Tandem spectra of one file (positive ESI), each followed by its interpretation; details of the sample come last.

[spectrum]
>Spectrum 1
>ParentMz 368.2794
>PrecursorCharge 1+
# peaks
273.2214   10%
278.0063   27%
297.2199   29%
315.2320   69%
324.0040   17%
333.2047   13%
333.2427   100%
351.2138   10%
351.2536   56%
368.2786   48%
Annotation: The ion is C21H38NO4+. Another ion of the same compound would help confirm this. Elutes at 30 s.
Peaks: 273.2214: C19H29O+ loss of C2H9NO3; 315.2320: C21H31O2+ loss of 2 H2O + NH3; 333.2427: C21H33O3+ loss of H2O + NH3; 351.2536: C21H35O4+ loss of NH3; 368.2786: precursor

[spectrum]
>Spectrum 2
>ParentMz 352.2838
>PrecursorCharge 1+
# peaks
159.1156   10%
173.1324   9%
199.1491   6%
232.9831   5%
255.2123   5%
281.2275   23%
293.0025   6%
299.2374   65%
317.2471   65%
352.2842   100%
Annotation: The ion is C21H38NO3+. Likely class: Steroids and steroid derivatives. Elutes at 52 s.
Structure candidates for C21H34O3 [M+NH4]+, most likely first: CC(=O)C1CCC2C3CC(O)C4CC(O)CCC4(C)C3CCC12C, p=0.30; 5alpha-pregnan-3alpha,11beta-diol-20-one, CC(=O)C1CCC2C3CCC4CC(O)CCC4(C)C3C(O)CC12C, p=0.23; 3alpha,12alpha-Dihydroxy-5beta-pregnan-20-one, CC(=O)C1CCC2C3CCC4CC(O)CCC4(C)C3CC(O)C12C, p=0.05; 3beta,14beta-dihydroxy-5beta-pregnane-20-one, CC(=O)C1CCC2(O)C3CCC4CC(O)CCC4(C)C3CCC12C, p=0.03; CC(=O)C1CCC2C3C(O)CC4CC(O)CCC4(C)C3CCC12C, p=0.03; something else, p=0.36
Peaks: 173.1324: C13H17+; 255.2123: C19H27+ loss of C2H11NO3; 281.2275: C21H29+ loss of H9NO3; 299.2374: C21H31O+ loss of 2 H2O + NH3; 317.2471: C21H33O2+ loss of H2O + NH3; 352.2842: precursor

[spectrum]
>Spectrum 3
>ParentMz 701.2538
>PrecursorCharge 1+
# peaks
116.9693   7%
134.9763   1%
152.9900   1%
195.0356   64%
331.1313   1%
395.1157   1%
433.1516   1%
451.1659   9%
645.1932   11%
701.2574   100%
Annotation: Formula only (level 4): C30H46N4O9P2S, [M+H]+. Elutes at 54 s.
Peaks: 645.1932: C26H39N4O9P2S+ loss of C4H8; 701.2574: precursor

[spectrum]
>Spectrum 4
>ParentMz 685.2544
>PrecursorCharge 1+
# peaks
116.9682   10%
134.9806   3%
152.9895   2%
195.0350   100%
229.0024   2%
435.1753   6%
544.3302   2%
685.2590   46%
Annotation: Level 4: C36H39F3N2O6S | [M+H]+. Elutes at 111 s.
Peaks: 116.9682: C3FNOS+•; 685.2590: precursor

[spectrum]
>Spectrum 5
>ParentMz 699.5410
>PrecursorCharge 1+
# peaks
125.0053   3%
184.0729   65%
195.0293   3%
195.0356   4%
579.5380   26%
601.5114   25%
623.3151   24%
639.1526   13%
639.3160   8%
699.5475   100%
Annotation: sphingomyelin; SM 34:3;O2; C39H75N2O6P; [M+H]+. Elutes at 286 s.
Peaks: 184.0729: C5H15NO4P+; 699.5475: precursor

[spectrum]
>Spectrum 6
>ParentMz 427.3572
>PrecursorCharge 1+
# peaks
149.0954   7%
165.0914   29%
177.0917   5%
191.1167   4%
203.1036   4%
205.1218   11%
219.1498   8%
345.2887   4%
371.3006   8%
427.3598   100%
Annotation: Ion C29H47O2+, likely [M+H]+ of C29H46O2; structure open. Likely class: Prenol lipids. Elutes at 290 s.
Structure candidates for C29H46O2 [M+H]+, most likely first: CC(C)=CCCC(C)=CCCC(C)CCCC1(C)CCc2c(C)c(O)c(C)c(C)c2O1, p=0.29; Cc1c(C)c2c(c(C)c1O)CCC(C)(CCCC(C)CC=CC(C)C=CCC(C)C)O2, p=0.08; C=CC(C(C)CCC=C(C)CCCC(C)C)C1(C)CCc2c(C)c(O)c(C)c(C)c2O1, p=0.05; something else, p=0.58
Peaks: 149.0954: C10H13O+; 165.0914: C10H13O2+; 177.0917: C11H13O2+; 205.1218: C13H17O2+; 427.3598: precursor

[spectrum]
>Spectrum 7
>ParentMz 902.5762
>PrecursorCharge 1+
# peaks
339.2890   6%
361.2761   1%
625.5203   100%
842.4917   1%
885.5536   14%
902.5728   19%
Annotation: Level 3: PI 38:5 | C47H81O13P | [M+NH4]+. Sum composition; the individual chains are not resolved. Elutes at 324 s.
Peaks: 339.2890: C21H39O3+; 885.5536: C47H82O13P+ loss of NH3; 902.5728: precursor

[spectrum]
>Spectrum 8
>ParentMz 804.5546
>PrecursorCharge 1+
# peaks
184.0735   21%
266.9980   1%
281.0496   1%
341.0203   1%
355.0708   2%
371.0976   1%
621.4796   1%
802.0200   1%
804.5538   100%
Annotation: phosphatidylcholine; PC 38:7; C46H78NO8P; [M+H]+. Elutes at 329 s.
Peaks: 184.0735: C5H15NO4P+; 804.5538: precursor

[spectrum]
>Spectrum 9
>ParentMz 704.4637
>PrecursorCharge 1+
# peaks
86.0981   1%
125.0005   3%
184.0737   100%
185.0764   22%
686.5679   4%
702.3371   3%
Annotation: Level 3: PC O-32:8 | C40H66NO7P | [M+H]+. Elutes at 350 s.
Peaks: 184.0737: C5H15NO4P+

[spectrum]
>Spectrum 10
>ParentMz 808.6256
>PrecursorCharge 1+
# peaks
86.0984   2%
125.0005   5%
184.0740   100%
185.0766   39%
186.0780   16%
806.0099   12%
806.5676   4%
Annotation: Formula only (level 4): ion C47H87NO7P+; adduct uncertain. Elutes at 363 s.
Peaks: 125.0005: C2H6O4P+; 184.0740: C5H15NO4P+

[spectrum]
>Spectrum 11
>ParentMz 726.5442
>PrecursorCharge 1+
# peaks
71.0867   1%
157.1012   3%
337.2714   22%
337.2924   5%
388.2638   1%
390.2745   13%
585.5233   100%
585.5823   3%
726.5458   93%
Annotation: The ion is C41H77NO7P+. Likely class: Glycerophospholipids. Elutes at 407 s.
Peaks: 585.5233: C39H69O3+; 726.5458: precursor

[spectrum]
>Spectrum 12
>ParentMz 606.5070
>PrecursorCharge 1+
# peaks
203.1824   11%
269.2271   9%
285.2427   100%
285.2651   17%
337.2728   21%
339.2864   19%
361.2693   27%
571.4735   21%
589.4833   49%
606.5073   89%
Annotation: Tentative composition C37H68NO5+. Elutes at 418 s.
Peaks: 269.2271: C20H29+; 285.2427: C17H33O3+; 337.2728: C21H37O3+; 571.4735: C37H63O4+ loss of H2O + NH3; 589.4833: C37H65O5+ loss of NH3; 606.5073: precursor

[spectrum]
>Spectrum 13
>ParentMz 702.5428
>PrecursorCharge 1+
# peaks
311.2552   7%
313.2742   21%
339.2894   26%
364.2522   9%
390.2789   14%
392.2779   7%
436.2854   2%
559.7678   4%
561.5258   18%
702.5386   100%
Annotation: Level 3: C39H76NO7P | [M+H]+ | PE O-34:2 or isomer. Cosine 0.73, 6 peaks. Elutes at 430 s.
Peaks: 313.2742: C19H37O3+; 339.2894: C21H39O3+; 390.2789: C20H41NO4P+; 561.5258: C37H69O3+; 702.5386: precursor

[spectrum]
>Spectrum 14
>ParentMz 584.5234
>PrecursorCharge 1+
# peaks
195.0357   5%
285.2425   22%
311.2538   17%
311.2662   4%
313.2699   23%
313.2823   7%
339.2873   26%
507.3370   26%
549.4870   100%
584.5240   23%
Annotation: diacylglycerol; DG 14:0_18:1; C35H66O5; [M+NH4]+. Chain lengths come from the fragments; sn-positions and double-bond positions are open. Elutes at 451 s.
Peaks: 285.2425: C17H33O3+; 549.4870: C35H65O4+ loss of H2O + NH3; 584.5240: precursor

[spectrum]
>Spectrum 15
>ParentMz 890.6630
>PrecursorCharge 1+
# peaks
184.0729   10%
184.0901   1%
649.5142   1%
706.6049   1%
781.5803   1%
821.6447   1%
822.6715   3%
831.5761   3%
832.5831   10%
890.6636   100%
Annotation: [M+H]+ of PC 44:6, C52H92NO8P (rule-based lipid annotation). Elutes at 454 s.
Peaks: 184.0729: C5H15NO4P+; 649.5142: C36H74O7P+; 821.6447: C49H90O7P+ loss of C3H3NO; 832.5831: C48H83NO8P+ loss of C4H10; 890.6636: precursor

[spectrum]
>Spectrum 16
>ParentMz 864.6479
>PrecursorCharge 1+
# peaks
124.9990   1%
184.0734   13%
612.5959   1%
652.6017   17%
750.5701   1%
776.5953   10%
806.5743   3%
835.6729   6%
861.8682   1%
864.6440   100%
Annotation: Level 3: PC 42:5 | C50H90NO8P | [M+H]+. Elutes at 461 s.
Peaks: 184.0734: C5H15NO4P+; 612.5959: C38H78NO4+; 652.6017: C44H78NO2+; 776.5953: C46H83NO6P+ loss of C4H8O2; 806.5743: C46H81NO8P+ loss of C4H10; 864.6440: precursor

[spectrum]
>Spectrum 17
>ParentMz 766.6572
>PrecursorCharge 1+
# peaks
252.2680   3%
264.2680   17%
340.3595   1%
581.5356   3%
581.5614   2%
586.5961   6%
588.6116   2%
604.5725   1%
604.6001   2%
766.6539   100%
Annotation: The ion is C46H88NO7+. Elutes at 476 s.
Peaks: 252.2680: C17H34N+; 264.2680: C18H34N+; 340.3595: C22H46NO+; 586.5961: C40H76NO+; 588.6116: C40H78NO+; 766.6539: precursor

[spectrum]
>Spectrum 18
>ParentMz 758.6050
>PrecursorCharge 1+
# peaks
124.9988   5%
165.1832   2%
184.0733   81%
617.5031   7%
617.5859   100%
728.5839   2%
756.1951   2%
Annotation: The ion is C43H85NO7P+. Likely class: Glycerophospholipids. Elutes at 479 s.
Peaks: 184.0733: C5H15NO4P+; 617.5859: C41H77O3+

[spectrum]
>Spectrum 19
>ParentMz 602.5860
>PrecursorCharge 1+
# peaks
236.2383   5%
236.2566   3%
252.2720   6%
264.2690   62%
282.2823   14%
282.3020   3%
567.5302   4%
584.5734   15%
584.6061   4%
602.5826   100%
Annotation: Lipid: Cer 18:1;O2/22:1 (C40H77NO3, [M+H-H2O]+). Elutes at 481 s.
Peaks: 236.2383: C16H30N+; 264.2690: C18H34N+; 602.5826: precursor

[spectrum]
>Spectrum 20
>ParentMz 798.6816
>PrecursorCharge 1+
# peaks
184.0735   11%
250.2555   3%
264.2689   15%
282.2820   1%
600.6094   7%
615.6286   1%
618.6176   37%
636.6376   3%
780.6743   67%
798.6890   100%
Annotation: Level 3: C47H91NO8 | [M+H]+ | HexCer 18:1;O2/23:0 or isomer. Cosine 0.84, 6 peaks. Elutes at 491 s.
Peaks: 264.2689: C18H34N+; 600.6094: C41H78NO+; 618.6176: C41H80NO2+; 780.6743: C47H90NO7+ loss of H2O; 798.6890: precursor

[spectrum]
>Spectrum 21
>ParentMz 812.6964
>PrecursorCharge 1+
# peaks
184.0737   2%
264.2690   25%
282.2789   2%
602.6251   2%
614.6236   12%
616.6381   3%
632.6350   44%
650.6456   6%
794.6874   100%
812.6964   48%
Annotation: The ion is C48H94NO8+. Likely class: Sphingolipids. Elutes at 504 s.
Peaks: 264.2690: C18H34N+; 614.6236: C42H80NO+; 632.6350: C42H82NO2+; 650.6456: C42H84NO3+; 794.6874: C48H92NO7+ loss of H2O; 812.6964: precursor

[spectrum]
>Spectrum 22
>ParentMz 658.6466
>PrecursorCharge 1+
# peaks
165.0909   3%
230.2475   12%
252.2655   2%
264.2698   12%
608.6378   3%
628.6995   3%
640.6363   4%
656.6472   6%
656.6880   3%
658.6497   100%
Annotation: Level 3: Cer 18:1;O2/26:1 | C44H85NO3 | [M+H-H2O]+. Double-bond positions are not determined. Elutes at 537 s.
Peaks: 165.0909: C10H13O2+; 230.2475: C14H32NO+; 264.2698: C18H34N+; 608.6378: C40H82NO2+ loss of C4H2; 658.6497: precursor

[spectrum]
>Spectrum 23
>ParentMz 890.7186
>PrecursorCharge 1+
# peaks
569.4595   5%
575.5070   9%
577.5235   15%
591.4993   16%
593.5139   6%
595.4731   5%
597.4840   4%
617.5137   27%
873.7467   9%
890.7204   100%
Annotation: The ion is C57H96NO6+. Likely class: Glycerolipids. Elutes at 572 s.
Peaks: 577.5235: C40H67NO+•; 591.4993: C37H67O5+; 593.5139: C37H69O5+; 595.4731: C39H63O4+; 617.5137: C39H69O5+; 890.7204: precursor

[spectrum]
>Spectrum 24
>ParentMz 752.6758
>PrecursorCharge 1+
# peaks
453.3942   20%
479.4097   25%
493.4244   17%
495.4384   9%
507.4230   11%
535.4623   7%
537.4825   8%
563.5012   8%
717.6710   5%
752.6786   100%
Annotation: The ion is C46H90NO6+. Likely class: Glycerolipids. Elutes at 581 s.
Peaks: 453.3942: C28H53O4+; 479.4097: C30H55O4+; 493.4244: C31H57O4+; 535.4623: C33H61NO4+•; 563.5012: C36H67O4+; 752.6786: precursor

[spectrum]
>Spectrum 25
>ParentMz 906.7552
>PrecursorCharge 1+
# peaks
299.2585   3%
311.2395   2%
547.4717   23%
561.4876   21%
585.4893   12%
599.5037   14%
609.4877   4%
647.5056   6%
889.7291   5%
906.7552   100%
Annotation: [M+NH4]+ of TG 55:8, C58H96O6 (rule-based lipid annotation). Elutes at 596 s.
Peaks: 299.2585: C18H35O3+; 547.4717: C35H63O4+; 561.4876: C36H65O4+; 585.4893: C38H65O4+; 599.5037: C39H67O4+; 609.4877: C40H65O4+; 647.5056: C43H67O4+; 889.7291: C58H97O6+ loss of NH3; 906.7552: precursor

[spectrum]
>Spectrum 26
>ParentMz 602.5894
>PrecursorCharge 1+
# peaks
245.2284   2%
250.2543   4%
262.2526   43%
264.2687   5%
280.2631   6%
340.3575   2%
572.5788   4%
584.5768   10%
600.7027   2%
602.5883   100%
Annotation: Ion C40H76NO2+, likely [M+H-H2O]+ of C40H77NO3; structure open. Likely class: Fatty Acyls. Elutes at 606 s.
Peaks: 250.2543: C17H32N+; 262.2526: C18H32N+; 264.2687: C18H34N+; 280.2631: C18H34NO+; 340.3575: C22H46NO+; 572.5788: C39H74NO+ loss of CH2O; 584.5768: C40H74NO+ loss of H2O; 602.5883: precursor

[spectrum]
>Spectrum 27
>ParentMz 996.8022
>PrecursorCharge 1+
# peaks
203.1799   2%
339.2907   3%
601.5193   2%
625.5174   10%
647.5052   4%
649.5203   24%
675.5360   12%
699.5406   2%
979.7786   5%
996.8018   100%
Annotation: triacylglycerol; TG 62:12; C65H102O6; [M+NH4]+. Elutes at 608 s.
Peaks: 203.1799: C15H23+; 339.2907: C21H39O3+; 601.5193: C39H69O4+; 625.5174: C41H69O4+; 647.5052: C43H67O4+; 649.5203: C43H69O4+; 675.5360: C45H71O4+; 979.7786: C65H103O6+ loss of NH3; 996.8018: precursor

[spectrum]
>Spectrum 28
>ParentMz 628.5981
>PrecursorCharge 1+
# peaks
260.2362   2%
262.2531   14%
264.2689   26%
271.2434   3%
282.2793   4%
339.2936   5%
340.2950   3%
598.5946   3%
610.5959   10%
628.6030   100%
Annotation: Ion C42H78NO2+, likely [M+H-H2O]+ of C42H79NO3; structure open. Elutes at 609 s.
Peaks: 262.2531: C18H32N+; 264.2689: C18H34N+; 271.2434: C20H31+; 282.2793: C18H36NO+; 339.2936: C24H37N+•; 598.5946: C41H76NO+ loss of CH2O; 610.5959: C42H76NO+ loss of H2O; 628.6030: precursor

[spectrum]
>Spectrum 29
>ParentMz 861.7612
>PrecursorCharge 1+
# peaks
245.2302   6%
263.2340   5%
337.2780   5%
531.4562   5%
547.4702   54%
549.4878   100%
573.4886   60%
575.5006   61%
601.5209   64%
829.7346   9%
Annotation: Tentative composition C53H101N2O6+. Another ion of the same compound would help confirm this. Elutes at 609 s.
Peaks: 263.2340: C13H31N2O3+; 549.4878: C35H65O4+; 573.4886: C37H65O4+; 575.5006: C32H67N2O6+; 601.5209: C39H69O4+

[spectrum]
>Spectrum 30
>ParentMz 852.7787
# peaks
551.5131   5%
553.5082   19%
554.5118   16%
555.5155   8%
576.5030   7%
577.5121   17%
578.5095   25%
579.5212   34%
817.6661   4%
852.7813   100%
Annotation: Not annotated. Elutes at 624 s.

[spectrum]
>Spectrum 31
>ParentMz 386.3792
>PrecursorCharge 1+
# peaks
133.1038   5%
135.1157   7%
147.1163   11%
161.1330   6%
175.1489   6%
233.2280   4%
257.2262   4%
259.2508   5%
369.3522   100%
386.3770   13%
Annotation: The ion is C27H48N+. Likely class: Steroids and steroid derivatives. Elutes at 634 s.
Peaks: 147.1163: C11H15+; 161.1330: C12H17+; 175.1489: C13H19+; 257.2262: C19H29+; 369.3522: C27H45+ loss of NH3; 386.3770: precursor

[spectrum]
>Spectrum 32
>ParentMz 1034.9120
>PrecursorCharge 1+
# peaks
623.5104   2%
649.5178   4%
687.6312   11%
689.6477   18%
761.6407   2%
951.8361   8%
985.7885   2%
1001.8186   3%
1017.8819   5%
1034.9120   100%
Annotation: The ion is C67H120NO6+. Likely class: Glycerolipids. Elutes at 670 s.
Peaks: 649.5178: C43H69O4+; 687.6312: C45H83O4+; 951.8361: C62H111O6+ loss of C5H9N; 1017.8819: C67H117O6+ loss of NH3; 1034.9120: precursor

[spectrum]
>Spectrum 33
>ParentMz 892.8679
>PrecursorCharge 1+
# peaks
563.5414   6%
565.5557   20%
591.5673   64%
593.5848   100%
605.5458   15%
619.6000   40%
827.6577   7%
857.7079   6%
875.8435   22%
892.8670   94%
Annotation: Tentative composition C57H114NO5+. Elutes at 684 s.
Peaks: 563.5414: C37H71O3+; 565.5557: C37H73O3+; 593.5848: C39H77O3+; 619.6000: C41H79O3+; 875.8435: C57H111O5+ loss of NH3; 892.8670: precursor

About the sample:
Species: Rattus norvegicus
Study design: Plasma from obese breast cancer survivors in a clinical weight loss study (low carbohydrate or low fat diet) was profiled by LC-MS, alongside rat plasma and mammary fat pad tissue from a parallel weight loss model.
This injection: method: QTOF positive mode; material: plasma
Data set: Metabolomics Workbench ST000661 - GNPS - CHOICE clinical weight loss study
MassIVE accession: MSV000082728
